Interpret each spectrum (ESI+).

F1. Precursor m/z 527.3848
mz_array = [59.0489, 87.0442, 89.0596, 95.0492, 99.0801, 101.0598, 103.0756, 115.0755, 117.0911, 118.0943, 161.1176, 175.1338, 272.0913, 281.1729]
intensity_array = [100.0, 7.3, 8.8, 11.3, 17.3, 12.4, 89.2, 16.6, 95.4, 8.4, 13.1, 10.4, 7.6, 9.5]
ion = ["C3H7O+", "C4H7O2+", "C4H9O2+", "C6H7O+", "C6H11O+", "C5H9O2+", "C5H11O2+", "C6H11O2+", "C6H13O2+", "", "C8H17O3+", "C9H19O3+", "", "C16H25O4+"]
Identity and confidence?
Likely formula C26H54O10 ([M+H]+, ion C26H55O10+). Likely class: Organooxygen compounds. Observed at 26.3 min.

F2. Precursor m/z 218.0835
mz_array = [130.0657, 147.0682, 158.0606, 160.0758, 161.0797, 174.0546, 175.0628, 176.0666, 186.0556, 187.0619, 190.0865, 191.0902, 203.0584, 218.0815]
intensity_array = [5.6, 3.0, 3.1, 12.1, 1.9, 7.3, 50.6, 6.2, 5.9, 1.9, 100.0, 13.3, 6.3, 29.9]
ion = ["C9H8N+ (C3H4O3 lost)", "", "", "C10H10NO+ (C2H2O2 lost)", "", "C10H8NO2+ (C2H4O lost)", "C10H9NO2+•", "", "C11H8NO2+ (CH4O lost)", "", "C11H12NO2+ (CO lost)", "", "", "C12H12NO3+ (precursor)"]
Annotation?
Composition C12H12NO3+; not identified further. Observed at 26.3 min.

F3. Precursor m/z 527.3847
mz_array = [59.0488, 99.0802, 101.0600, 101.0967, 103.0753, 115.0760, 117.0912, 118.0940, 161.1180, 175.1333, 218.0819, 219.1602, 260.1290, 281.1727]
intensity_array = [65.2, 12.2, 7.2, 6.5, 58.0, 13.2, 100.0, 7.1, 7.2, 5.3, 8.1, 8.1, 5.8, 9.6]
ion = ["C3H7O+", "C6H11O+", "C5H9O2+", "C6H13O+", "C5H11O2+", "C6H11O2+", "C6H13O2+", "", "C8H17O3+", "C9H19O3+", "", "C11H23O4+", "", ""]
Annotation?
Likely formula C26H54O10 ([M+H]+, ion C26H55O10+). Likely class: Organooxygen compounds. Observed at 26.3 min.

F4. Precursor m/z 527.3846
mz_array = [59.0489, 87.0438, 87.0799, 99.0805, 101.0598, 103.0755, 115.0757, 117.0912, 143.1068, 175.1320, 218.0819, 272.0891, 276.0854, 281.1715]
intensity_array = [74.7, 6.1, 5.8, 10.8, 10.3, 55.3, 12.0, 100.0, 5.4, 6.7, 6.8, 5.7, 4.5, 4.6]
ion = ["C3H7O+", "C4H7O2+", "C5H11O+", "C6H11O+", "C5H9O2+", "C5H11O2+", "C6H11O2+", "C6H13O2+", "C8H15O2+", "C9H19O3+", "", "", "", ""]
Identity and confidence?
Likely formula C26H54O10 ([M+H]+, ion C26H55O10+). Likely class: Organooxygen compounds. Observed at 26.3 min.

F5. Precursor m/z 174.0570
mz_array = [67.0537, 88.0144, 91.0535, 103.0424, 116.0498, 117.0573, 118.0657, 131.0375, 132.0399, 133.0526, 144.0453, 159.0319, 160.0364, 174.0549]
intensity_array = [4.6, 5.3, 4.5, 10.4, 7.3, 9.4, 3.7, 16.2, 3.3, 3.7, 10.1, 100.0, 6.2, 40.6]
ion = ["", "", "C7H7+ (C3HNO2 lost)", "C7H5N+•", "C8H6N+ (C2H2O2 lost)", "", "", "C8H5NO+•", "", "", "C9H6NO+ (CH2O lost)", "C9H5NO2+•", "", "C10H8NO2+ (precursor)"]
What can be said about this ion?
Composition C10H8NO2+; not identified further. Observed at 26.5 min.

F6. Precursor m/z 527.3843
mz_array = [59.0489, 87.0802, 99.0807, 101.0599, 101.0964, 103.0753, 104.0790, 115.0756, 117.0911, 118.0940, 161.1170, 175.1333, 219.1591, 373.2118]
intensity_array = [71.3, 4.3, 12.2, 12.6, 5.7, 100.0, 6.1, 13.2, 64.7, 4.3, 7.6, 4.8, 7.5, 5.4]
ion = ["C3H7O+", "", "C6H11O+", "C5H9O2+", "C6H13O+", "C5H11O2+", "", "C6H11O2+", "C6H13O2+", "", "C8H17O3+", "C9H19O3+", "C11H23O4+", ""]
What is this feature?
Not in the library, but it fragments like PPG (8) (CC(O)COC(C)COC(C)COC(C)COC(C)COC(C)COC(C)COC(C)CO) offset by +44.0262 = +C2H4O. So [M+H]+ of C26H54O10. The scaffold is a hypothesis. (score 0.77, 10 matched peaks). Observed at 26.6 min.

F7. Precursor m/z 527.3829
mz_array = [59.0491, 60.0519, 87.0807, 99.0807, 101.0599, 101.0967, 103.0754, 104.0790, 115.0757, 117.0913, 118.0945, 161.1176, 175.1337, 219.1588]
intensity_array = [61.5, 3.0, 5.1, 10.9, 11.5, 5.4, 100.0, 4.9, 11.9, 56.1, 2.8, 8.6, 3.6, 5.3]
ion = ["C3H7O+", "", "", "C6H11O+", "C5H9O2+", "C6H13O+", "C5H11O2+", "", "C6H11O2+", "C6H13O2+", "", "C8H17O3+", "C9H19O3+", "C11H23O4+"]
Best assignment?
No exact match. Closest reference: PPG (8), CC(O)COC(C)COC(C)COC(C)COC(C)COC(C)COC(C)COC(C)CO ([M+H]+ 483.3528), shifted by +44.0262 (+C2H4O). Likely C26H54O10, observed as [M+H]+. The formula is firmer than the structure. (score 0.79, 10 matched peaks). Observed at 26.7 min.

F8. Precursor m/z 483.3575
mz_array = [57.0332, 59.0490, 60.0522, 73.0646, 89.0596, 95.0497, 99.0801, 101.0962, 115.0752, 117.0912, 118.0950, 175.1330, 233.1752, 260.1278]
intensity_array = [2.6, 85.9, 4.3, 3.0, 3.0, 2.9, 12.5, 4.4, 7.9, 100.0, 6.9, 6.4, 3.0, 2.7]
ion = ["C3H5O+", "C3H7O+", "", "", "", "", "C6H11O+", "C6H13O+", "C6H11O2+", "C6H13O2+", "", "C9H19O3+", "C12H25O4+", ""]
What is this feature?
[M+H]+, C24H50O9, CC(O)COC(C)COC(C)COC(C)COC(C)COC(C)COC(C)COC(C)CO, PPG (8) [level 2]. (Organooxygen compounds). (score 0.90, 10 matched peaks). Observed at 26.9 min.

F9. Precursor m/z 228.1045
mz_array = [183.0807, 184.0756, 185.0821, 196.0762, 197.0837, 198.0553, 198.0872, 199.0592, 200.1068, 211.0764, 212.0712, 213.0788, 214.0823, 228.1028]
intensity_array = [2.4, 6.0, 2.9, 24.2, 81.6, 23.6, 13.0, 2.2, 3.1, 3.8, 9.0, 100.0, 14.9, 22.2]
ion = ["", "C12H10NO+ (C2H4O lost)", "", "C13H10NO+ (CH4O lost)", "C13H11NO+•", "C12H8NO2+ (C2H6 lost)", "", "", "", "", "C13H10NO2+ (CH4 lost)", "C13H11NO2+•", "", "C14H14NO2+ (precursor)"]
Best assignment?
Likely formula C14H13NO2 ([M+H]+, ion C14H14NO2+). Likely class: Indoles and derivatives. Observed at 27.1 min.

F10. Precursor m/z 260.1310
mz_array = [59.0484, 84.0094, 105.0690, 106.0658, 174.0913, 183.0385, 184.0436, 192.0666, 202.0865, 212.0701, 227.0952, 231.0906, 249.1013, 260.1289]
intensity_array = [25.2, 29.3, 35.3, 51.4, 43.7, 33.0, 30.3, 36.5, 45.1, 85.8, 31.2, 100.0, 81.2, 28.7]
ion = ["C3H7O+", "", "C8H9+ (C7H9NO3 lost)", "C7H8N+ (C8H10O3 lost)", "C11H12NO+ (C4H6O2 lost)", "", "", "C10H10NO3+ (C5H8 lost)", "C12H12NO2+ (C3H6O lost)", "C13H10NO2+ (C2H8O lost)", "C14H13NO2+•", "C13H13NO3+•", "", "C15H18NO3+ (precursor)"]
What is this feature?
Likely formula C15H17NO3 ([M+H]+, ion C15H18NO3+). Observed at 27.1 min.

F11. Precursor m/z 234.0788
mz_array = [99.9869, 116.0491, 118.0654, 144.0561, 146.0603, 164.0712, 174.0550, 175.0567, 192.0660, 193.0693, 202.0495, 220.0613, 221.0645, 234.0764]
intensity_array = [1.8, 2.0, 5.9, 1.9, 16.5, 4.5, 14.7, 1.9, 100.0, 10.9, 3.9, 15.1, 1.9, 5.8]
ion = ["", "", "C8H8N+ (C4H4O4 lost)", "", "C9H8NO+ (C3H4O3 lost)", "C9H10NO2+ (C3H2O2 lost)", "C10H8NO2+ (C2H4O2 lost)", "", "C10H10NO3+ (C2H2O lost)", "", "", "C11H10NO4+ (CH2 lost)", "", "C12H12NO4+ (precursor)"]
Annotation?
Likely formula C12H11NO4 ([M+H]+, ion C12H12NO4+). Observed at 27.3 min.

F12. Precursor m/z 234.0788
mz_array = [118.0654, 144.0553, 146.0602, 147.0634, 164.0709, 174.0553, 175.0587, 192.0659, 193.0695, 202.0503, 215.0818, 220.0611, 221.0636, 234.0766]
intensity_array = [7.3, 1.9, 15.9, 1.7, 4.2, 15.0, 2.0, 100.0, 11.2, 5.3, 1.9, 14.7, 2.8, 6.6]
ion = ["C8H8N+ (C4H4O4 lost)", "", "C9H8NO+ (C3H4O3 lost)", "", "C9H10NO2+ (C3H2O2 lost)", "C10H8NO2+ (C2H4O2 lost)", "", "C10H10NO3+ (C2H2O lost)", "", "C11H8NO3+ (CH4O lost)", "", "C11H10NO4+ (CH2 lost)", "", "C12H12NO4+ (precursor)"]
What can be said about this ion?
Likely formula C12H11NO4 ([M+H]+, ion C12H12NO4+). Observed at 27.3 min.

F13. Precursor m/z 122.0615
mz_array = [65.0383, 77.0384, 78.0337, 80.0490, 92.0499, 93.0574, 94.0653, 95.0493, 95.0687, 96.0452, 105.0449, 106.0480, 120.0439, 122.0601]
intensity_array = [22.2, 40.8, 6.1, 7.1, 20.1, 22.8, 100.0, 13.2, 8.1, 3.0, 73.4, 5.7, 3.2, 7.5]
ion = ["C5H5+ (C2H3NO lost)", "C6H5+ (CH3NO lost)", "C5H4N+ (C2H4O lost)", "C5H6N+ (C2H2O lost)", "C6H6N+ (CH2O lost)", "C6H7N+•", "C6H8N+ (CO lost)", "C6H7O+ (HCN lost)", "", "", "", "", "", ""]
What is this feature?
Likely formula C7H7NO ([M+H]+, ion C7H8NO+). Observed at 27.4 min.
Chance of each structure for C7H7NO [M+H]+: 4-Aminobenzaldehyde, Nc1ccc(C=O)cc1: 26%; Formanilide, O=CNc1ccccc1: 9%; 3-aminobenzaldehyde, Nc1cccc(C=O)c1: 5%; none of these: 60%

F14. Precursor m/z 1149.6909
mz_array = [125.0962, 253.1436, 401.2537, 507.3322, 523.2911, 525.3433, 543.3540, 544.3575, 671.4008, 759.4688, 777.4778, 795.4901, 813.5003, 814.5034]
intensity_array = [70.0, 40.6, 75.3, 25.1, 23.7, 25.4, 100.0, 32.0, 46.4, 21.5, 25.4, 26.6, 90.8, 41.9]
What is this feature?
Unknown. Observed at 27.4 min.

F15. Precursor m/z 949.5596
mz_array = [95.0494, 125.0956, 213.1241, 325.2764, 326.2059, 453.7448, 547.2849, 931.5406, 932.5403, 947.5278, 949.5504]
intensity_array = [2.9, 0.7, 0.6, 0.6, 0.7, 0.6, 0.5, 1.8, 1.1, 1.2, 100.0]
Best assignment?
No confident match or formula. Observed at 27.5 min.

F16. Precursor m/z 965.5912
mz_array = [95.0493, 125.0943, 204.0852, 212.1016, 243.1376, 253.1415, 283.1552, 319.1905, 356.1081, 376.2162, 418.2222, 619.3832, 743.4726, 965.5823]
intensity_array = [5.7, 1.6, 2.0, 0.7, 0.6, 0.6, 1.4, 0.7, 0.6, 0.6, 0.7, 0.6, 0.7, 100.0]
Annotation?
Not annotated. Observed at 27.5 min.

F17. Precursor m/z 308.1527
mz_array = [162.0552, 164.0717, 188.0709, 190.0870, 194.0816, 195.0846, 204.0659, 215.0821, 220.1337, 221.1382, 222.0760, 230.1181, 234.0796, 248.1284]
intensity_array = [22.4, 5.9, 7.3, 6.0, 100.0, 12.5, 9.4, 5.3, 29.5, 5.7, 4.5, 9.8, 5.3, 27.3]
ion = ["C9H8NO2+ (C7H14O3 lost)", "C9H10NO2+ (C7H12O3 lost)", "C11H10NO2+ (C5H12O3 lost)", "C11H12NO2+ (C5H10O3 lost)", "C10H12NO3+ (C6H10O2 lost)", "", "C11H10NO3+ (C5H12O2 lost)", "", "C13H18NO2+ (C3H4O3 lost)", "", "C11H12NO4+ (C5H10O lost)", "C14H16NO2+ (C2H6O3 lost)", "", "C14H18NO3+ (C2H4O2 lost)"]
Best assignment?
Likely formula C16H21NO5 ([M+H]+, ion C16H22NO5+). Observed at 27.6 min.

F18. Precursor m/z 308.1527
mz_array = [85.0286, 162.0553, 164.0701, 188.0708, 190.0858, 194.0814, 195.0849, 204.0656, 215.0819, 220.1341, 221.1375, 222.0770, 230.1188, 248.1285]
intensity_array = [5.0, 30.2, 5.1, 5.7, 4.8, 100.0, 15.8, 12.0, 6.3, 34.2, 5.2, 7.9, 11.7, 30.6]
ion = ["C4H5O2+", "C9H8NO2+ (C7H14O3 lost)", "C9H10NO2+ (C7H12O3 lost)", "C11H10NO2+ (C5H12O3 lost)", "C11H12NO2+ (C5H10O3 lost)", "C10H12NO3+ (C6H10O2 lost)", "", "C11H10NO3+ (C5H12O2 lost)", "", "C13H18NO2+ (C3H4O3 lost)", "", "C11H12NO4+ (C5H10O lost)", "C14H16NO2+ (C2H6O3 lost)", "C14H18NO3+ (C2H4O2 lost)"]
What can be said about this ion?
Likely formula C16H21NO5 ([M+H]+, ion C16H22NO5+). Observed at 27.6 min.

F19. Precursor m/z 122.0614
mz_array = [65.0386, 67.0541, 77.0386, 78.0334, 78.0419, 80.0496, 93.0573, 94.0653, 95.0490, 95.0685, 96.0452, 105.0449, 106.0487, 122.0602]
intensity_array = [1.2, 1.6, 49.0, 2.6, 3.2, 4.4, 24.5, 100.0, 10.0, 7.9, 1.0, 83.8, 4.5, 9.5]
ion = ["", "", "C6H5+ (CH3NO lost)", "", "", "C5H6N+ (C2H2O lost)", "C6H7N+•", "C6H8N+ (CO lost)", "C6H7O+ (HCN lost)", "", "", "", "", ""]
Identity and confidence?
Likely formula C7H7NO ([M+H]+, ion C7H8NO+). Observed at 27.6 min.
Chance of each structure for C7H7NO [M+H]+: 4-Aminobenzaldehyde, Nc1ccc(C=O)cc1: 26%; Formanilide, O=CNc1ccccc1: 9%; 3-aminobenzaldehyde, Nc1cccc(C=O)c1: 5%; none of these: 60%

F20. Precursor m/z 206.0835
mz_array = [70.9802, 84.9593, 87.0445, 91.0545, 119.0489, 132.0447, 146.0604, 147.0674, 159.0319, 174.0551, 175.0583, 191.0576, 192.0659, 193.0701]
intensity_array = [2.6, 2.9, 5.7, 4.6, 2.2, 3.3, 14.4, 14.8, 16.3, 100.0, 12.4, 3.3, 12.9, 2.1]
ion = ["", "", "C4H7O2+ (C7H5NO lost)", "C7H7+ (C4H5NO3 lost)", "", "", "C9H8NO+ (C2H4O2 lost)", "C9H9NO+•", "C9H5NO2+•", "C10H8NO2+ (CH4O lost)", "", "", "C10H10NO3+ (CH2 lost)", ""]
What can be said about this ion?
Likely formula C11H11NO3 ([M+H]+, ion C11H12NO3+). Observed at 27.7 min.

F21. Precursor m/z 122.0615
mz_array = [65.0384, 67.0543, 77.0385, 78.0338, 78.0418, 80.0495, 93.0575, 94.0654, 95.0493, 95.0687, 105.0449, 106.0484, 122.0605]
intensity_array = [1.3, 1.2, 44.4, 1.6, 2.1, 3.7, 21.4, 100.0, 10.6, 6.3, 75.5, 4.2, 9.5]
ion = ["", "", "C6H5+ (CH3NO lost)", "", "", "", "C6H7N+•", "C6H8N+ (CO lost)", "C6H7O+ (HCN lost)", "", "", "", "C7H8NO+ (precursor)"]
Which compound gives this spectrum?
Likely formula C7H7NO ([M+H]+, ion C7H8NO+). Observed at 27.7 min.
Chance of each structure for C7H7NO [M+H]+: 4-Aminobenzaldehyde, Nc1ccc(C=O)cc1: 26%; Formanilide, O=CNc1ccccc1: 9%; 3-aminobenzaldehyde, Nc1cccc(C=O)c1: 5%; none of these: 60%

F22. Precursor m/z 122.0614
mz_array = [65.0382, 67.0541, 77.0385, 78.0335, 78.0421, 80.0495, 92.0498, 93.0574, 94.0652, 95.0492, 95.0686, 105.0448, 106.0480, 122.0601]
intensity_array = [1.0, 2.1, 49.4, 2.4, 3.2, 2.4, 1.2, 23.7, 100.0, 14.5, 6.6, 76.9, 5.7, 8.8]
ion = ["", "", "C6H5+ (CH3NO lost)", "", "", "", "", "C6H7N+•", "C6H8N+ (CO lost)", "C6H7O+ (HCN lost)", "", "", "", "C7H8NO+ (precursor)"]
Which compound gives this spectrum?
Likely formula C7H7NO ([M+H]+, ion C7H8NO+). Observed at 27.7 min.
Chance of each structure for C7H7NO [M+H]+: 4-Aminobenzaldehyde, Nc1ccc(C=O)cc1: 26%; Formanilide, O=CNc1ccccc1: 9%; 3-aminobenzaldehyde, Nc1cccc(C=O)c1: 5%; none of these: 60%

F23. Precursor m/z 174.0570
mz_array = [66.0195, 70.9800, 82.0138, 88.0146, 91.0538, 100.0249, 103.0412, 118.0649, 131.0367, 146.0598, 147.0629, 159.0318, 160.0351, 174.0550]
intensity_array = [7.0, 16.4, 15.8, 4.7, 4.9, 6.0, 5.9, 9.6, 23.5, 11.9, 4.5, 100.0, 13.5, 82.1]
ion = ["", "", "", "", "C7H7+ (C3HNO2 lost)", "", "", "C8H8N+ (C2O2 lost)", "C8H5NO+•", "C9H8NO+ (CO lost)", "", "C9H5NO2+•", "", "C10H8NO2+ (precursor)"]
What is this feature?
Composition C10H8NO2+; not identified further. Observed at 27.7 min.

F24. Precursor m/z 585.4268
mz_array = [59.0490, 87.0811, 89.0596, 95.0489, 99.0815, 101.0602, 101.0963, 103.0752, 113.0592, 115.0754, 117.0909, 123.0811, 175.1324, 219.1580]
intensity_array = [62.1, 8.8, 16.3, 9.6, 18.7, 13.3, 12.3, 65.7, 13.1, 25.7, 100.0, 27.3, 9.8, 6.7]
ion = ["C3H7O+", "C5H11O+", "C4H9O2+", "C6H7O+", "C6H11O+", "C5H9O2+", "C6H13O+", "C5H11O2+", "C6H9O2+", "C6H11O2+", "C6H13O2+", "C8H11O+", "C9H19O3+", "C11H23O4+"]
Identity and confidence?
Likely formula C29H60O11 ([M+H]+, ion C29H61O11+). Observed at 28.4 min.
Chance of each structure for C29H60O11 [M+H]+: CCOCC(O)COC(C)COC(C)COC(C)COC(C)COC(C)COC(C)COC(C)COC(C)CO: 13%; none of these: 87%

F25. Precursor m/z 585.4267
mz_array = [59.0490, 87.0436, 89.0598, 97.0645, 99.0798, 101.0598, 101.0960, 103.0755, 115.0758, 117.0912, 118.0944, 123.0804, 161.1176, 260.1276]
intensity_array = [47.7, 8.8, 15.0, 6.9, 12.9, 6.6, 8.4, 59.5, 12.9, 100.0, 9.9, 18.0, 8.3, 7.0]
ion = ["C3H7O+", "C4H7O2+", "C4H9O2+", "C6H9O+", "C6H11O+", "C5H9O2+", "C6H13O+", "C5H11O2+", "C6H11O2+", "C6H13O2+", "", "C8H11O+", "C8H17O3+", ""]
What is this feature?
Likely formula C29H60O11 ([M+H]+, ion C29H61O11+). Observed at 28.5 min.
Chance of each structure for C29H60O11 [M+H]+: CCOCC(O)COC(C)COC(C)COC(C)COC(C)COC(C)COC(C)COC(C)COC(C)CO: 13%; none of these: 87%

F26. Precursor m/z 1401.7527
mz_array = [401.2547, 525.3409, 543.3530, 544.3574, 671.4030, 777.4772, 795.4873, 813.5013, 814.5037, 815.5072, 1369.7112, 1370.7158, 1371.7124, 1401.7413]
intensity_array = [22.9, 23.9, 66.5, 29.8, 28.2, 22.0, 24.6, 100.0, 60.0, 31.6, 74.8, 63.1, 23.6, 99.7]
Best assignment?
No annotation. Observed at 28.7 min.

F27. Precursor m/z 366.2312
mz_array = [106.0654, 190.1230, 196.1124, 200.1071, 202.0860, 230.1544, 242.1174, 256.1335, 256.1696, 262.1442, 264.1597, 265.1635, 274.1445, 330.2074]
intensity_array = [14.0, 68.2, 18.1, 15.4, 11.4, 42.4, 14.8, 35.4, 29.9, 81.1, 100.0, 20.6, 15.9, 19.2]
ion = ["C7H8N+", "C12H16NO+ (C8H16O4 lost)", "C14H14N+ (C6H18O5 lost)", "C13H14NO+ (C7H18O4 lost)", "", "C15H20NO+ (C5H12O4 lost)", "", "", "C17H22NO+ (C3H10O4 lost)", "C15H20NO3+ (C5H12O2 lost)", "C15H22NO3+ (C5H10O2 lost)", "", "", "C20H28NO3+ (2 H2O lost)"]
What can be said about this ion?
Likely formula C20H31NO5 ([M+H]+, ion C20H32NO5+). Observed at 28.8 min.

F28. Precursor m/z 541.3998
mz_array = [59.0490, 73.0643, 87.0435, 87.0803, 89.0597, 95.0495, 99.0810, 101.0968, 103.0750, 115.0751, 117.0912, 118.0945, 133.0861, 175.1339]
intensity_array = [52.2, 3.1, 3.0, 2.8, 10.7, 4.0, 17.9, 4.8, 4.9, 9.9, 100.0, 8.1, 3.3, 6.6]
ion = ["C3H7O+", "", "", "", "", "", "C6H11O+", "C6H13O+", "", "C6H11O2+", "C6H13O2+", "", "", "C9H19O3+"]
Which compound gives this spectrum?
Level 3: C27H56O10 | [M+H]+ | PPG (9) or isomer | CC(O)COC(C)COC(C)COC(C)COC(C)COC(C)COC(C)COC(C)COC(C)CO. Compound class: Organic oxygen compounds / Organooxygen compounds. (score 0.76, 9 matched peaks). Observed at 28.8 min.

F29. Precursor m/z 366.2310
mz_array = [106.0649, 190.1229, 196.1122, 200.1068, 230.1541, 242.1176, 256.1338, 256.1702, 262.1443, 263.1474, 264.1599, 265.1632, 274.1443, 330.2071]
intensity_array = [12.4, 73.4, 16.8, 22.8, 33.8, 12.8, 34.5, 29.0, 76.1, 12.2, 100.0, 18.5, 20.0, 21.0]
ion = ["C7H8N+", "C12H16NO+ (C8H16O4 lost)", "C14H14N+ (C6H18O5 lost)", "C13H14NO+ (C7H18O4 lost)", "C15H20NO+ (C5H12O4 lost)", "", "", "C17H22NO+ (C3H10O4 lost)", "C15H20NO3+ (C5H12O2 lost)", "", "C15H22NO3+ (C5H10O2 lost)", "", "", "C20H28NO3+ (2 H2O lost)"]
Identity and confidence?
Likely formula C20H31NO5 ([M+H]+, ion C20H32NO5+). Observed at 28.8 min.

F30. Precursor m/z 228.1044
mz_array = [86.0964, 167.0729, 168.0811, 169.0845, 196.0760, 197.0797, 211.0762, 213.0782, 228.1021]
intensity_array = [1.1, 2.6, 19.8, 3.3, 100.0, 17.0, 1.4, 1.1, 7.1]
ion = ["", "", "C12H10N+ (C2H4O2 lost)", "", "C13H10NO+ (CH4O lost)", "", "", "", "C14H14NO2+ (precursor)"]
Annotation?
Likely formula C14H13NO2 ([M+H]+, ion C14H14NO2+). Observed at 29.1 min.

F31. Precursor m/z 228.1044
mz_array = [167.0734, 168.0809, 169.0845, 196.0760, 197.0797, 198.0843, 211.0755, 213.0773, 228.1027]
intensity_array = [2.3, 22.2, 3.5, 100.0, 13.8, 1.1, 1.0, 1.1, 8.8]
ion = ["", "C12H10N+ (C2H4O2 lost)", "", "C13H10NO+ (CH4O lost)", "", "", "", "", "C14H14NO2+ (precursor)"]
Best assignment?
Composition C14H14NO2+; not identified further. Observed at 29.1 min.

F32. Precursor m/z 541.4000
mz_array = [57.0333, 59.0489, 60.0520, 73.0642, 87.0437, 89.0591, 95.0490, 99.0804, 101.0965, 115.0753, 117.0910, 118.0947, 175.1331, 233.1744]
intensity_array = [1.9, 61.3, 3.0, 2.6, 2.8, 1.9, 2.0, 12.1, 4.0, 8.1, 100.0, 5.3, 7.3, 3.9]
ion = ["C3H5O+", "C3H7O+", "", "", "", "", "", "C6H11O+", "C6H13O+", "C6H11O2+", "C6H13O2+", "", "C9H19O3+", "C12H25O4+"]
Which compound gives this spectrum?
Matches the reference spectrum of PPG (9). Formula C27H56O10, ion [M+H]+, structure CC(O)COC(C)COC(C)COC(C)COC(C)COC(C)COC(C)COC(C)COC(C)CO. Belongs to Organic oxygen compounds / Organooxygen compounds. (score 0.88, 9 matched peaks). Observed at 29.2 min.

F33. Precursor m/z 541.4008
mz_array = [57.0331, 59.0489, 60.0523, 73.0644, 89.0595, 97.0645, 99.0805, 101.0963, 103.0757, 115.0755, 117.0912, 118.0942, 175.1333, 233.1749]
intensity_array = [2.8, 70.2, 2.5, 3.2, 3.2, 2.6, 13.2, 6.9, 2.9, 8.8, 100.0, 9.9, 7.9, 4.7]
ion = ["", "C3H7O+", "", "", "", "", "C6H11O+", "C6H13O+", "", "C6H11O2+", "C6H13O2+", "", "C9H19O3+", "C12H25O4+"]
Which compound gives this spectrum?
Best structure, with high confidence: PPG (9), CC(O)COC(C)COC(C)COC(C)COC(C)COC(C)COC(C)COC(C)COC(C)CO (C27H56O10, [M+H]+). Likely class: Organooxygen compounds. Observed at 29.2 min.
Chance of each structure for C27H56O10 [M+H]+: PPG (9), CC(O)COC(C)COC(C)COC(C)COC(C)COC(C)COC(C)COC(C)COC(C)CO: 91%; none of these: 9%

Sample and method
Species: Nocardia
Acquired on: maXis
Preparation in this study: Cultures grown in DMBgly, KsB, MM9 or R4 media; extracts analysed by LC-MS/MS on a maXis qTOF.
Sample: strain: IFM0406; medium: MM9
Title: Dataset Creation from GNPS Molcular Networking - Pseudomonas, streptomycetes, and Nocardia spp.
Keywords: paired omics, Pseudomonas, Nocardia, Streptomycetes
